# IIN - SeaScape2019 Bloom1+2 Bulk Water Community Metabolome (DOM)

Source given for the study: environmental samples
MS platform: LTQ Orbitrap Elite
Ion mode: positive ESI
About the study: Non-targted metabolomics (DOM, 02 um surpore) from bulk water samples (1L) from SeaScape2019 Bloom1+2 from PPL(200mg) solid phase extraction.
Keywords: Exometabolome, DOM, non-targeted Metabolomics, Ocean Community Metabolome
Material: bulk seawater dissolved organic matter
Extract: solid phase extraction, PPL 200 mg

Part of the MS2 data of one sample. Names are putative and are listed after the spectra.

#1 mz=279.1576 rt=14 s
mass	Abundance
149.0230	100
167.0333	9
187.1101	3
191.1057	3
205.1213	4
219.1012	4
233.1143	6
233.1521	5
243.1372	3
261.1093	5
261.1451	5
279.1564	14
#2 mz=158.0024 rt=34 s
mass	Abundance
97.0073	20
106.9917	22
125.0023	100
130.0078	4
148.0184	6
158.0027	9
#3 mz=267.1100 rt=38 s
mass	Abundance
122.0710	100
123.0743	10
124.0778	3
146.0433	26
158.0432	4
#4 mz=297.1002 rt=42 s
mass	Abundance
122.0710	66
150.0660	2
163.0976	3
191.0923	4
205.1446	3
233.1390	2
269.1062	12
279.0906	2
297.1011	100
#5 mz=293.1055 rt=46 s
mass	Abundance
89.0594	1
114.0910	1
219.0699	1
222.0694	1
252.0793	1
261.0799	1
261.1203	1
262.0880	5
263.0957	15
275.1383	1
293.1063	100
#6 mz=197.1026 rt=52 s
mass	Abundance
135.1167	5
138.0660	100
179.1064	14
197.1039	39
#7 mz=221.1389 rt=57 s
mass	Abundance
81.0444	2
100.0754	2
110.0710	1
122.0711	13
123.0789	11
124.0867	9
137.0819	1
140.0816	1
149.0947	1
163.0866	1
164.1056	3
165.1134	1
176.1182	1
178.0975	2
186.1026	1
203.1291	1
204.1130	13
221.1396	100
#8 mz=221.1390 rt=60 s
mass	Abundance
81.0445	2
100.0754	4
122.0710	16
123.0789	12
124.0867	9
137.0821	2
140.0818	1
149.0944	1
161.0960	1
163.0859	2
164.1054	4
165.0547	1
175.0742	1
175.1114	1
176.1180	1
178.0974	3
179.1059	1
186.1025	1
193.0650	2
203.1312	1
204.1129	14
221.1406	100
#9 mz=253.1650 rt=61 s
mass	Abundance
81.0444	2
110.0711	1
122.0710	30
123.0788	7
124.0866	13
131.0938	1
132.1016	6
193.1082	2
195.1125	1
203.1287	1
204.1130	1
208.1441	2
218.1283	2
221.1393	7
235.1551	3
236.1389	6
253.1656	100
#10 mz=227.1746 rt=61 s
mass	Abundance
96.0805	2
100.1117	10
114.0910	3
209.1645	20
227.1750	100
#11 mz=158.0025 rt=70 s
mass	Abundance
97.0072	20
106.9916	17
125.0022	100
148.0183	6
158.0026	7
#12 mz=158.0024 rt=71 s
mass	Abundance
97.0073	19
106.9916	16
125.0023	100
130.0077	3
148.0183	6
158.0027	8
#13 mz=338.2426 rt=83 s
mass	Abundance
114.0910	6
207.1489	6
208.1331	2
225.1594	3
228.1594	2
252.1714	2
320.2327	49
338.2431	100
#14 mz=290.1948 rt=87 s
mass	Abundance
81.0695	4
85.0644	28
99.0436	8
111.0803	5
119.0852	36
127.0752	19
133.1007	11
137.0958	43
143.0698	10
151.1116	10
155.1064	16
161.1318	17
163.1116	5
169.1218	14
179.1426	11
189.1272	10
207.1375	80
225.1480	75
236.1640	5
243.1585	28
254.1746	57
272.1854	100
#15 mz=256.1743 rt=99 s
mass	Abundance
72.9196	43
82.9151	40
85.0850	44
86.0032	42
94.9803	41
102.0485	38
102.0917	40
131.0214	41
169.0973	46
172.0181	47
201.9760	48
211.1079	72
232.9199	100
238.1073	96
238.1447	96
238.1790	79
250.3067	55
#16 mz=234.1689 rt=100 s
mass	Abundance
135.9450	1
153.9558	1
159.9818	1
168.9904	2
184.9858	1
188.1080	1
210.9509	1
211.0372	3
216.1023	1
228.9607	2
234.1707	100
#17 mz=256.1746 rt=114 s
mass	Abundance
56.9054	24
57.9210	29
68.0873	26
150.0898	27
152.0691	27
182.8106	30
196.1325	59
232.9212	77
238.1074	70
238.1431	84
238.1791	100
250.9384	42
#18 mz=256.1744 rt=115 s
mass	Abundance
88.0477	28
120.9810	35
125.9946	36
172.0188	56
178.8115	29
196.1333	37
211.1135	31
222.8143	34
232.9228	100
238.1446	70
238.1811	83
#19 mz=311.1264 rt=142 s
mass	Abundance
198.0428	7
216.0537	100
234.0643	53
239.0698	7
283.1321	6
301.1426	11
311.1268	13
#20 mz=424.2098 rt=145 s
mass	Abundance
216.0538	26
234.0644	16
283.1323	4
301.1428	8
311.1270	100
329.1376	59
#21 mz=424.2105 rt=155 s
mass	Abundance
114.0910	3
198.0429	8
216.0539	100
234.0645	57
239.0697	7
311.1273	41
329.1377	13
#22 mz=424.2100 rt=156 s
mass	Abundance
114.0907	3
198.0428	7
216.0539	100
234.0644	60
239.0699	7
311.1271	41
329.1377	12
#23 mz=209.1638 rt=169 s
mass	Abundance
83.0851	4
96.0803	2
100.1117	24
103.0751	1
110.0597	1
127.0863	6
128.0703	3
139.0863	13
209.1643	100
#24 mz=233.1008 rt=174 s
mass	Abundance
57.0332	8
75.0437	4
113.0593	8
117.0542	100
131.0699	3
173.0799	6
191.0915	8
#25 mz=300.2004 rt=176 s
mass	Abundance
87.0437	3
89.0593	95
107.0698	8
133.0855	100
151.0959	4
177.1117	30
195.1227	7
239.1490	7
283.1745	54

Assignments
1 (279.1576): Fragments: 233.1521 C15H21O2+, 219.1012 C13H15O3+, 205.1213 C13H17O2+, 167.0333 C8H7O4+, 149.0230 C8H5O3+. Ion C16H23O4+, likely [M+H]+ of C16H22O4; structure open. Likely class: Benzene and substituted derivatives. Estimated probability 0.97.
Chance of each structure for C16H22O4 [M+H]+: Dibutyl phthalate, CCCCOC(=O)c1ccccc1C(=O)OCCCC 0.10; MEHP, CCCCC(CC)COC(=O)c1ccccc1C(=O)O 0.04; Diisobutyl phthalate, CC(C)COC(=O)c1ccccc1C(=O)OCC(C)C 0.04; something else 0.82
2 (158.0024): No confident match or formula.
3 (267.1100): No confident match or formula.
4 (297.1002): Peaks explained: 269.1062 C11H17N4O2S+, 191.0923 C9H11N4O+, 122.0710 C6H8N3+. Ion formula probably C12H17N4O3S+. Estimated probability 0.78.
5 (293.1055): Main product ions: 263.0957 C12H15N4OS+, 261.0799 C12H13N4OS+, 252.0793 C11H14N3O2S+, 222.0694 C10H12N3OS+, 219.0699 C10H11N4S+, 114.0910 C6H12NO+. Best formula C13H16N4O2S as [M+H]+; not identified further.
6 (197.1026): Ion C8H13N4O2+, likely [M+H]+ of C8H12N4O2; structure open. Likely class: Carboxylic acids and derivatives.
7 (221.1389): Ion formula C11H17N4O+; adduct and structure open. Likely class: Diazines.
8 (221.1390): Unknown.
9 (253.1650): Ion formula C12H21N4O2+; adduct and structure open.
10 (227.1746): Ion C12H23N2O2+, likely [M+H]+ of C12H22N2O2; structure open.
Chance of each structure for C12H22N2O2 [M+H]+: 1,8-diazacyclotetradeca-7,14-diene-7,14-diol, OC1=NCCCCCC(O)=NCCCCC1 0.25; 1,8-diazacyclotetradecane-2,7-dione, O=C1CCCCC(=O)NCCCCCCN1 0.11; 6-(3,4,5,6-tetrahydro-2H-azepin-7-ylamino)hexanoic acid, O=C(O)CCCCCNC1=NCCCCC1 0.06; something else 0.58
11 (158.0025): No annotation.
12 (158.0024): Unknown.
13 (338.2426): Ion C18H32N3O3+, likely [M+H]+ of C18H31N3O3; structure open.
14 (290.1948): Fragment formulas: 272.1854 C14H26NO4+, 254.1746 C14H24NO3+, 225.1480 C13H21O3+, 207.1375 C13H19O2+, 137.0958 C9H13O+, 119.0852 C9H11+. Ion formula C14H28NO5+; adduct and structure open. Estimated probability 0.99.
15 (256.1743): Unassigned.
16 (234.1689): Unassigned.
17 (256.1746): No confident match or formula.
18 (256.1744): No annotation.
19 (311.1264): No confident match or formula.
20 (424.2098): Unknown.
21 (424.2105): Not annotated.
22 (424.2100): Not annotated.
23 (209.1638): Main product ions: 139.0863 C7H11N2O+, 127.0863 C6H11N2O+, 110.0597 C6H8NO+, 100.1117 C6H14N+, 96.0803 C6H10N+, 83.0851 C6H11+. Ion C12H21N2O+, likely [M+H]+ of C12H20N2O; structure open. Estimated probability 0.90.
24 (233.1008): Ion formula C10H17O6+; adduct and structure open.
25 (300.2004): Assigned ions: 283.1745 C12H27O7+, 239.1490 C10H23O6+, 195.1227 C8H19O5+, 133.0855 C6H13O3+, 107.0698 C4H11O3+, 89.0593 C4H9O2+. Hexaethylene glycol, OCCOCCOCCOCCOCCOCCO; C12H26O7, [M+NH4]+. No standard was run. Likely class: Organooxygen compounds. Estimated probability 0.94.
Chance of each structure for C12H26O7 [M+NH4]+: Hexaethylene glycol, OCCOCCOCCOCCOCCOCCO 0.94; something else 0.06
